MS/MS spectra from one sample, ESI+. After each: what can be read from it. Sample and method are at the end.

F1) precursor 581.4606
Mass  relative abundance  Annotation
57.0677  105
57.0705  299  C4H9+
59.0468  118
59.0498  380  C3H7O+
71.0851  999  C5H11+
81.0701  142  C6H9+
83.0857  115  C6H11+
89.0596  108
95.0856  130  C7H11+
97.1009  181  C7H13+
109.1008  183  C8H13+
117.0905  535  C6H13O2+
121.1007  124  C9H13+
125.0961  114  C8H13O+
Result: Ion formula C31H65O9+; adduct and structure open. This ion alone may not settle the call. Retention time: 645 s.

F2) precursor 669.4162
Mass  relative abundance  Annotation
109.1007  42  C8H13+
195.0987  86  C9H16NaO3+
209.1140  75  C10H18NaO3+
241.1406  208  C11H22NaO4+
243.1590  45  C13H23O4+
397.2578  125  C22H37O6+
411.2733  79  C23H39O6+
451.2656  999  C23H40NaO7+
452.2687  211
497.3073  577  C25H46NaO8+ loss of C9H16O3
498.3105  148
669.4172  621  C34H62NaO11+ (precursor)
Result: Ion C34H62NaO11+, likely [M+Na]+ of C34H62O11; structure open. Retention time: 626 s.

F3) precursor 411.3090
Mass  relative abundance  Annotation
69.0694  306  C5H9+
81.0693  148  C6H9+
95.0851  90  C7H11+
109.0643  64  C7H9O+
109.1007  134  C8H13+
111.1163  999  C8H15+
113.0955  71  C7H13O+
127.0748  228  C7H11O2+
129.1269  378  C8H17O+
155.0697  475  C8H11O3+
173.0802  299  C8H13O4+
180.9998  65
255.1699  66
265.1779  67  C16H25O3+ loss of C8H18O2
Result: Ion formula C24H43O5+; adduct and structure open. Retention time: 599 s.

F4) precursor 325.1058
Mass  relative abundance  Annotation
151.0385  999  C8H7O3+ loss of C11H10O2
201.0540  328  C12H9O3+ loss of C7H8O2
325.1089  185  C19H17O5+ (precursor)
Result: Ion C19H17O5+, likely [M+H]+ of C19H16O5; structure open. Retention time: 405 s.

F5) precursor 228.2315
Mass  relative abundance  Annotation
88.0752  16  C4H10NO+ loss of C10H20
95.0852  7  C7H11+ loss of C7H19NO
100.1118  9  C6H14N+ loss of C8H16O
101.1150  6
102.0908  12  C5H12NO+ loss of C9H18
109.1008  5  C8H13+ loss of C6H17NO
175.1473  10
210.1665  8
210.1839  11
228.2314  999  C14H30NO+ (precursor)
Result: Ion C14H30NO+, likely [M+H]+ of C14H29NO; structure open. Retention time: 592 s.
Possible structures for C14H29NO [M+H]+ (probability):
Tetradecanamide, CCCCCCCCCCCCCC(N)=O, p=0.25
N-dodecylacetamide, CCCCCCCCCCCCNC(C)=O, p=0.10
NN-Dimethyllauramide, CCCCCCCCCCCC(=O)N(C)C, p=0.04
none of these, p=0.61

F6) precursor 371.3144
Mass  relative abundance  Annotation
81.0699  200  C6H9+
89.0596  244
91.0569  377
95.0855  216  C7H11+
101.0597  195  C5H9O2+
109.1010  345  C8H13+
125.0961  199  C8H13O+
129.0540  644  C6H9O3+
147.0647  999  C6H11O4+
198.1270  872
259.0736  394
285.0079  274
353.2838  189
353.3202  206
Result: Ion formula C22H43O4+; adduct and structure open. Retention time: 676 s.

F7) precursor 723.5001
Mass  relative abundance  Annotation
209.1153  63
211.0934  337  C9H16NaO4+
227.1263  72  C12H19O4+
241.1409  88  C11H22NaO4+
249.1080  67  C12H18NaO4+
435.2337  527  C22H36NaO7+
467.2601  195  C23H40NaO8+
481.3856  195
503.3687  302  C29H52NaO5+
505.3484  436  C28H50NaO6+
535.3942  297  C30H56NaO6+ loss of C9H16O4
691.4729  999  C38H68NaO9+ loss of CH4O
723.4965  359  C39H72NaO10+ (precursor)
Result: Ion C39H72NaO10+, likely [M+Na]+ of C39H72O10; structure open. Likely class: Glycerolipids. Retention time: 708 s.

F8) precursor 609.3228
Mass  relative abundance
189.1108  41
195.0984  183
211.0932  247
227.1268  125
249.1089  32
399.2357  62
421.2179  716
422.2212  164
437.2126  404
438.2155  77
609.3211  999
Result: No confident match or formula. Retention time: 534 s.

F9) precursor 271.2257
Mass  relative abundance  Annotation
69.0695  363  C5H9+
83.0849  387  C6H11+ loss of C10H20O3
95.0851  488  C7H11+ loss of C9H20O3
97.1006  639  C7H13+ loss of C9H18O3
109.1007  790  C8H13+ loss of C8H18O3
111.1163  385  C8H15+ loss of C8H16O3
135.1163  385  C10H15+ loss of C6H16O3
147.1166  373  C11H15+ loss of C5H16O3
161.1321  404
217.1943  999  C16H25+ loss of 3 H2O
235.2052  632  C16H27O+ loss of 2 H2O
243.1738  465
253.1573  440
253.1942  430
Result: Ion formula C16H31O3+; adduct and structure open. Retention time: 562 s.

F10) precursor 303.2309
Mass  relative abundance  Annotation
153.0907  27  C9H13O2+ loss of C11H18
161.1320  31  C12H17+ loss of C8H14O2
163.1114  55  C11H15O+ loss of C9H16O
189.1269  41  C13H17O+ loss of C7H14O
243.2102  17  C18H27+ loss of C2H4O2
255.2104  21  C19H27+ loss of CH4O2
257.2262  21  C19H29+ loss of CH2O2
267.2098  23  C20H27+ loss of 2 H2O
271.1316  16
273.2206  52  C19H29O+ loss of CH2O
275.1633  22
285.1841  35
285.2201  88  C20H29O+ loss of H2O
303.2307  999  C20H31O2+ (precursor)
Result: Ion formula C20H31O2+; adduct and structure open. Retention time: 551 s.

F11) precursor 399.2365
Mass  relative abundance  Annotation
67.0539  169  C5H7+
83.0851  116  C6H11+
97.1007  374  C7H13+
107.0852  118  C8H11+
109.1007  999  C8H13+
119.0852  102  C9H11+
125.0957  891  C8H13O+
143.1063  108  C8H15O2+
155.1063  205  C9H15O2+
171.1010  253  C9H15O3+
173.1168  411  C9H17O3+
189.1116  947  C9H17O4+
227.1270  249  C12H19O4+ loss of C9H16O3
399.2346  886  C21H35O7+ (precursor)
Result: Ion formula C21H35O7+; adduct and structure open. Retention time: 502 s.

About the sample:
Source given for the study: environmental samples
Instrument: LTQ Orbitrap Elite
Sample: material: sea spray aerosol on filter
Project: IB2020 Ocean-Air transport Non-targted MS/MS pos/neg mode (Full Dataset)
